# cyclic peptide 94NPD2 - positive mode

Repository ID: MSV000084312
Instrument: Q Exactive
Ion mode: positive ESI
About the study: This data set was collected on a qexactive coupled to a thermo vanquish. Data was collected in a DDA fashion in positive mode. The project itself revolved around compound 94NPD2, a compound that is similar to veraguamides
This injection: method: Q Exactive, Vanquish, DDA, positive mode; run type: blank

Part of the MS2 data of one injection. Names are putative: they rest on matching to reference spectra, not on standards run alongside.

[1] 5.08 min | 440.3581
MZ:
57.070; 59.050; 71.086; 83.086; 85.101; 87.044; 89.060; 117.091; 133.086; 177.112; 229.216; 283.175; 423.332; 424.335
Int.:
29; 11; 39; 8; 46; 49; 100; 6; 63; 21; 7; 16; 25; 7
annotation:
C4H9+; C3H7O+; C5H11+; C6H11+; C6H13+; C4H7O2+; C4H9O2+; C6H13O2+; C6H13O3+; C8H17O4+; C14H29O2+; C12H27O7+; C22H47O7+; -
Annotation: Likely formula C22H46O7 ([M+NH4]+, ion C22H50NO7+). Class: Organooxygen compounds.
Chance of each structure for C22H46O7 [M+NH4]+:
  CCCCCCCCCCOCCOCCOCCOCCOCCOCCO, p=0.44
  CC(C)CCCCCCCOCCOCCOCCOCCOCCOCCO, p=0.07
  something else, p=0.49

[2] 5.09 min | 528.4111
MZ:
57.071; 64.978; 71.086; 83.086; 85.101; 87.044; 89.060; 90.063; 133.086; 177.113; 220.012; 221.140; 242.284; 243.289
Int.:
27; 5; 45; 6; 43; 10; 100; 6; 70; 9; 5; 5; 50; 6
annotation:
C4H9+; -; C5H11+; C6H11+; C6H13+; C4H7O2+; C4H9O2+; -; C6H13O3+; C8H17O4+; -; C10H21O5+; C16H36N+; -
Annotation: Composition C26H58NO9+; not identified further.

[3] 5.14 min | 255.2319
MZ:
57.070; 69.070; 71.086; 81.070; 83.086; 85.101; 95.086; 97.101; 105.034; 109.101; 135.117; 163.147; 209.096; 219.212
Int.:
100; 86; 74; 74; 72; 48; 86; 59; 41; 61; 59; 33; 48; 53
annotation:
C4H9+; C5H9+; C5H11+; C6H9+; C6H11+; C6H13+; C7H11+; C7H13+; -; C8H13+; C10H15+; -; -; C16H27+
Annotation: Composition C16H31O2+; not identified further. Class: Fatty Acyls.

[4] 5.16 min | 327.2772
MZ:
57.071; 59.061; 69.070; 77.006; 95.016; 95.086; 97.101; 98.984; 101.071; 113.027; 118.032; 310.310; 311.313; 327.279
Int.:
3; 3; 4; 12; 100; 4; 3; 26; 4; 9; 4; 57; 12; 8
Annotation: No annotation.

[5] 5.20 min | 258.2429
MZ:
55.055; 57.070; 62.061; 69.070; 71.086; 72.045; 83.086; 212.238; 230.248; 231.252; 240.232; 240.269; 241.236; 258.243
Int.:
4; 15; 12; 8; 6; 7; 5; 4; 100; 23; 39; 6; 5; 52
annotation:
-; C4H9+; C2H8NO+; C5H9+; C5H11+; C3H6NO+; C6H11+; -; C14H32NO+; -; C15H30NO+; -; -; precursor
Annotation: Likely formula C15H31NO2 ([M+H]+, ion C15H32NO2+). Class: Carboxylic acids and derivatives.
Chance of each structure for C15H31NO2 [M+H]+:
  CCCCCCCCCCCCN(C=O)CCO (in silico), p=0.20
  something else, p=0.80

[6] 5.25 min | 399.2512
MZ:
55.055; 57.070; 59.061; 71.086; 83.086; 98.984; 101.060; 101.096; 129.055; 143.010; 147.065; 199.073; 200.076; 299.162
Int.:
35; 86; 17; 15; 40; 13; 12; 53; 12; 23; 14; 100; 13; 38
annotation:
C4H7+; C4H9+ (*CCCC); -; C5H11+; C6H11+; H4O4P+; C5H9O2+; C6H13O+ (*CCOCCCC); C6H9O3+; C2H8O5P+; C6H11O4+; C6H16O5P+; -; C12H28O6P+ (*OP(=O)(OCCOCCCC)OCCOCCCC)
Annotation: [M+H]+ of C18H39O7P: Tri(butoxyethyl)phosphate, CCCCOCCOP(=O)(OCCOCCCC)OCCOCCCC. Class: Organic phosphoric acids and derivatives.
Chance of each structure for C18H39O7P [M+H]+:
  Tri(butoxyethyl)phosphate, CCCCOCCOP(=O)(OCCOCCCC)OCCOCCCC, p=0.94
  something else, p=0.06

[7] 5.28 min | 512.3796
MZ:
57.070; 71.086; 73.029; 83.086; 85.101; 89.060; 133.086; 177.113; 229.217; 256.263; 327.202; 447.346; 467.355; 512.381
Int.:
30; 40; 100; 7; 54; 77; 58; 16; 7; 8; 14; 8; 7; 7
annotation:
C4H9+; C5H11+; C3H5O2+; C6H11+; C6H13+; C4H9O2+; C6H13O3+; C8H17O4+; C14H29O2+; C16H34NO+; C14H31O8+; -; C24H51O8+; precursor
Annotation: Likely formula C25H50O9 ([M+NH4]+, ion C25H54NO9+).
Chance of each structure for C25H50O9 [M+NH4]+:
  CCCCCCCCCCOCCOCCOCCOCCOCCOCCOCCOC=O (in silico), p=0.16
  something else, p=0.84

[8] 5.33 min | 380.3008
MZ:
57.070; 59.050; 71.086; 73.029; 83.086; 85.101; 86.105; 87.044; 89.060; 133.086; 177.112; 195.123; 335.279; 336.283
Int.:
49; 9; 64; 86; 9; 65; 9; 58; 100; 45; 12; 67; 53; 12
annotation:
C4H9+; C3H7O+; C5H11+; C3H5O2+; C6H11+; C6H13+; -; C4H7O2+; C4H9O2+; C6H13O3+; C8H17O4+; C8H19O5+; C18H39O5+; -
Annotation: Likely formula C19H38O6 ([M+NH4]+, ion C19H42NO6+). Class: Carboxylic acids and derivatives.
Chance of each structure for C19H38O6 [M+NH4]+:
  CCCCCCCCCCOCCOCCOCCOCCOC=O (in silico), p=0.18
  something else, p=0.82

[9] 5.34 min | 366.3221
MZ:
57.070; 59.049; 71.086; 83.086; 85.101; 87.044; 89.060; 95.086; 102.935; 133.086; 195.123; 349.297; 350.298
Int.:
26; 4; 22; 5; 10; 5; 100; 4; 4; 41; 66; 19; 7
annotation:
C4H9+; C3H7O+; C5H11+; C6H11+; C6H13+; C4H7O2+; -; -; -; -; C8H19O5+; C19H41O5+; -
Annotation: Likely formula C19H40O5 ([M+NH4]+, ion C19H44NO5+). Class: Organooxygen compounds.
Chance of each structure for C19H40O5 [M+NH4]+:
  2-[2-[2-(2-undecoxyethoxy)ethoxy]ethoxy]ethanol, CCCCCCCCCCCOCCOCCOCCOCCO, p=0.50
  2-[2-[2-[2-(9-methyldecoxy)ethoxy]ethoxy]ethoxy]ethanol, CC(C)CCCCCCCCOCCOCCOCCOCCO, p=0.04
  something else, p=0.46

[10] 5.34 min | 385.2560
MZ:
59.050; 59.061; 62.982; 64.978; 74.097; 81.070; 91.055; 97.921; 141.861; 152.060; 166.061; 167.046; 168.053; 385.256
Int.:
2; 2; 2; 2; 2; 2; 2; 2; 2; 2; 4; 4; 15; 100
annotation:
C3H7O+; -; -; -; -; C6H9+; C7H7+; -; -; -; -; -; -; precursor
Annotation: Likely formula C19H38O6 ([M+Na]+, ion C19H38NaO6+). This ion alone may not settle the call.

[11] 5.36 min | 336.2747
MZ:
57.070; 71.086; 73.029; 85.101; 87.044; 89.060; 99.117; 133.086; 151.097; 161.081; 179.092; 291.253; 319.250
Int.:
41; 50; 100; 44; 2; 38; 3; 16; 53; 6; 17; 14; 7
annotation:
C4H9+; C5H11+; C3H5O2+; C6H13+; -; -; -; -; C6H15O4+; C7H13O4+; C7H15O5+; C16H35O4+; C17H35O5+
Annotation: Likely formula C17H34O5 ([M+NH4]+, ion C17H38NO5+).
Chance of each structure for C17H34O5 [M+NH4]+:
  CCCCCCCCCCOCCOCCOCCOC=O (in silico), p=0.19
  something else, p=0.81

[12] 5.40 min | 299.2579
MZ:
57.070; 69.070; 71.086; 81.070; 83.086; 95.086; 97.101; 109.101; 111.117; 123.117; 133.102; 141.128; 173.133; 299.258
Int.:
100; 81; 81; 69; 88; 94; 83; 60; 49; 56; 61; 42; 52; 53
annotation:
C4H9+; C5H9+; C5H11+; C6H9+; C6H11+; C7H11+; C7H13+; C8H13+; C8H15+; C9H15+; C10H13+; C9H17O+; -; precursor
Annotation: Composition C18H35O3+; not identified further.

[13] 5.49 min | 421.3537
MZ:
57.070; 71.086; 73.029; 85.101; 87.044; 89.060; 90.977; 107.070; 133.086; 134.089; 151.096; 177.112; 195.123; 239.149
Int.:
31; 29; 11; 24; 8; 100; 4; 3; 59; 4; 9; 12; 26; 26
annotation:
C4H9+; C5H11+; C3H5O2+; C6H13+; C4H7O2+; -; -; -; -; -; C6H15O4+; -; C8H19O5+; C10H23O6+
Annotation: Likely formula C23H48O6 ([M+H]+, ion C23H49O6+). Class: Organooxygen compounds.
Chance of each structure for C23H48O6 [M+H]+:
  2-[2-[2-[2-(2-tridecoxyethoxy)ethoxy]ethoxy]ethoxy]ethanol, CCCCCCCCCCCCCOCCOCCOCCOCCOCCO, p=0.48
  something else, p=0.52

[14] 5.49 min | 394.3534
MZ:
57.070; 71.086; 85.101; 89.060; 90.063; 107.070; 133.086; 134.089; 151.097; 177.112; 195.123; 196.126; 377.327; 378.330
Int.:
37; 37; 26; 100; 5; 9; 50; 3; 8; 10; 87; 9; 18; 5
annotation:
C4H9+; C5H11+; C6H13+; -; -; C4H11O3+; -; -; C6H15O4+; -; C8H19O5+; -; C21H45O5+; -
Annotation: Likely formula C21H44O5 ([M+NH4]+, ion C21H48NO5+). Class: Organooxygen compounds.
Chance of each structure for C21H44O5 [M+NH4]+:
  2-[2-[2-(2-tridecoxyethoxy)ethoxy]ethoxy]ethanol, CCCCCCCCCCCCCOCCOCCOCCOCCO, p=0.30
  2-[2-[2-[2-(11-methyldodecoxy)ethoxy]ethoxy]ethoxy]ethanol, CC(C)CCCCCCCCCCOCCOCCOCCOCCO, p=0.05
  something else, p=0.65

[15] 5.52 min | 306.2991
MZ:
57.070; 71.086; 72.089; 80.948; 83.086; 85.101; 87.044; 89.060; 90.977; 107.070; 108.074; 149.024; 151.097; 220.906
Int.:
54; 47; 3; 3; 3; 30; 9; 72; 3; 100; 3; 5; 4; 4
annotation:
C4H9+; C5H11+; -; -; -; C6H13+; C4H7O2+; -; -; C4H11O3+; -; -; -; -
Annotation: Likely formula C17H36O3 ([M+NH4]+, ion C17H40NO3+). Class: Organooxygen compounds.
Chance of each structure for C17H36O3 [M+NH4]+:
  2-(2-tridecoxyethoxy)ethanol, CCCCCCCCCCCCCOCCOCCO, p=0.16
  something else, p=0.84

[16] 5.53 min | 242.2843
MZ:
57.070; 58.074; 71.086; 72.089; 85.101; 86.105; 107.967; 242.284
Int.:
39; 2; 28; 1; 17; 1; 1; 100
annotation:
C4H9+; -; C5H11+; -; C6H13+; -; -; precursor
Annotation: Composition C16H36N+; not identified further.

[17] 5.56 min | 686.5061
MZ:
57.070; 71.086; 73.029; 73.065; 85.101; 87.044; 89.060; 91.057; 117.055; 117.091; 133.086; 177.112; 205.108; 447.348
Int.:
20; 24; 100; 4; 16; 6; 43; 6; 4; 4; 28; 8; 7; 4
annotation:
C4H9+; C5H11+; C3H5O2+; -; C6H13+; C4H7O2+; C4H9O2+; -; C5H9O3+; -; C6H13O3+; C8H17O4+; C9H17O5+; -
Annotation: Likely formula C34H68O12 ([M+NH4]+, ion C34H72NO12+). Class: Carboxylic acids and derivatives.
Chance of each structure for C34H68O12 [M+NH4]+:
  CCCCCCCCCCCCCOCCOCCOCCOCCOCCOCCOCCOCCOCCOCCC(=O)O, p=0.17
  CCCCCCCCCCCCCOCCOCCOCCOCCOCCOCCOCCOCCOCCOCCOC=O (in silico), p=0.12
  something else, p=0.71

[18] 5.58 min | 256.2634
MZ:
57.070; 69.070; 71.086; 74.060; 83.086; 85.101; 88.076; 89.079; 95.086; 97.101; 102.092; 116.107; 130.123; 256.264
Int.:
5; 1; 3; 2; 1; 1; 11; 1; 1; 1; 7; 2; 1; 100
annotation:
C4H9+; C5H9+; C5H11+; C3H8NO+; C6H11+; C6H13+; C4H10NO+; -; C7H11+; C7H13+; C5H12NO+; C6H14NO+; C7H16NO+; precursor
Annotation: Palmitamide, C16H33NO, [M+H]+, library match (level 2). SMILES CCCCCCCCCCCCCCCC(N)=O Lipid shorthand: FA 16:0 amide. Chain isomers are possible. Belongs to Lipids and lipid-like molecules > Fatty Acyls.

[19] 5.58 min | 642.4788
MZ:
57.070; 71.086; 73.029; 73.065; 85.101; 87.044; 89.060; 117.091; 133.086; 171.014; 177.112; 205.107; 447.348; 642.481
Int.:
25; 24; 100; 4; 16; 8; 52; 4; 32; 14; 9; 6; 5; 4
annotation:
C4H9+; C5H11+; C3H5O2+; C4H9O+; C6H13+; C4H7O2+; C4H9O2+; C6H13O2+; C6H13O3+; C3H7O8+; C8H17O4+; C9H17O5+; -; precursor
Annotation: Likely formula C32H64O11 ([M+NH4]+, ion C32H68NO11+).
Chance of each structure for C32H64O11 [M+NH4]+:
  CCCCCCCCCCCCCOCCOCCOCCOCCOCCOCCOCCOCCOCCOC=O (in silico), p=0.15
  CCCCCCCCCCCCCOCCOCCOCCOCCOCCOCCOCCOCCOCCC(=O)O, p=0.05
  something else, p=0.80

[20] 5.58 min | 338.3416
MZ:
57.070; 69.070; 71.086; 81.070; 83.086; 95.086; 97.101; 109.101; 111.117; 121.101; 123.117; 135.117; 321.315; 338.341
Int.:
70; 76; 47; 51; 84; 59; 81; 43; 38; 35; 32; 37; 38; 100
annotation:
C4H9+; C5H9+; C5H11+; C6H9+; C6H11+; C7H11+; C7H13+; C8H13+; C8H15+; C9H13+; C9H15+; C10H15+; C22H41O+; precursor
Annotation: C22H43NO, seen as [M+H]+: FA 22:1 amide. The chain is known only by its carbons and double bonds.
